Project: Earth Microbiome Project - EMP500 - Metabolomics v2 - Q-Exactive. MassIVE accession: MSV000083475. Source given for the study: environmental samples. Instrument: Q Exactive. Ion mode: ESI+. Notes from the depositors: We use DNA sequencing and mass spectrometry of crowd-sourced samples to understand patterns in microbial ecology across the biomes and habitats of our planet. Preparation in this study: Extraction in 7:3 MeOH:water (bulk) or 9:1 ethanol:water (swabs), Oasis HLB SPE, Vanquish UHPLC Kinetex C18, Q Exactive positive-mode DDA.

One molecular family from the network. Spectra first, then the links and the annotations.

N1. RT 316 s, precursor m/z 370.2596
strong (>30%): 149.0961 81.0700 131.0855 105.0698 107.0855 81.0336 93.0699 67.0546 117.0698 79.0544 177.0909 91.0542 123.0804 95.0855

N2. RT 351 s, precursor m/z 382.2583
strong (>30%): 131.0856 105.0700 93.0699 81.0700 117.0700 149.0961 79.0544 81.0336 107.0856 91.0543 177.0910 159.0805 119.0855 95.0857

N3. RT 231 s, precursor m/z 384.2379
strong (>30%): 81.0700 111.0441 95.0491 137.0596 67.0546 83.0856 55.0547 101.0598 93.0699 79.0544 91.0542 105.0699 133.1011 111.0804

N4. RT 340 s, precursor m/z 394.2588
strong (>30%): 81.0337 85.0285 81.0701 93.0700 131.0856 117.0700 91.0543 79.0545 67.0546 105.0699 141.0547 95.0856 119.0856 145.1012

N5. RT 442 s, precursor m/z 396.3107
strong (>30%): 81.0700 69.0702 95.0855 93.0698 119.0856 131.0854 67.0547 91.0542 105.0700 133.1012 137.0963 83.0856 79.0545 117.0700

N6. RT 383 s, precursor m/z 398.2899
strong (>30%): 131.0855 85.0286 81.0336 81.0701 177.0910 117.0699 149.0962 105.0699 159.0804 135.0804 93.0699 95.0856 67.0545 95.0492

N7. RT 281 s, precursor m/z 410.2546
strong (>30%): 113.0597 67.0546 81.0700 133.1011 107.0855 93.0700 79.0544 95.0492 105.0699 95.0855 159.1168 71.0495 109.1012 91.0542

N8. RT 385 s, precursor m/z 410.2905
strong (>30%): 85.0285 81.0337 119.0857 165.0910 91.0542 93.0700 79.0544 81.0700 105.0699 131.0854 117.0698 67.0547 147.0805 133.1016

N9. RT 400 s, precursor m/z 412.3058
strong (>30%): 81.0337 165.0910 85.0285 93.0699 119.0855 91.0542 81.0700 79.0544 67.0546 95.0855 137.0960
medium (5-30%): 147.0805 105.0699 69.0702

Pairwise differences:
N6 vs N1: delta m/z 28.0303, +C2H4
N6 vs N2: delta m/z 16.0317, +CH4
N9 vs N6: delta m/z 14.0158, +CH2
N8 vs N2: delta m/z 28.0322, +C2H4
N9 vs N5: delta m/z 15.9951, +O
N8 vs N4: delta m/z 16.0317, +CH4
N7 vs N4: delta m/z 15.9958, +O
N7 vs N3: delta m/z 26.0166, +C2H2

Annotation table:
N6: Lipid: CAR 15:2;O (C22H39NO5, [M+H]+).
N1: Likely formula C20H32O5 ([M+NH4]+, ion C20H36NO5+).
N2: Likely formula C21H32O5 ([M+NH4]+, ion C21H36NO5+).
N9: Level 3: CAR 16:2;O | C23H41NO5 | [M+H]+.
N8: Level 3: CAR 16:3;O | C23H39NO5 | [M+H]+.
N5: Ion formula C23H42NO4+; adduct and structure open.
N4: Ion formula C22H36NO5+; adduct and structure open.
N7: Assigned ions: 113.0597 C6H9O2+, 67.0546 C5H7+. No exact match. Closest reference: 7-hydroxy-1,4a-dimethyl-9-oxo-7-propan-2-yl-2,3,4,4b,5,6,10,10a-octahydrophenanthrene-1-carboxylic acid, CC(C)C1(O)C=C2C(=O)CC3C(C)(C(=O)O)CCCC3(C)C2CC1 ([M+NH4]+ 352.2482), shifted by +58.0055 (+C2H2O2). That gives C22H32O6 ([M+NH4]+). The link is tentative.
N3: Likely formula C20H30O6 ([M+NH4]+, ion C20H34NO6+).
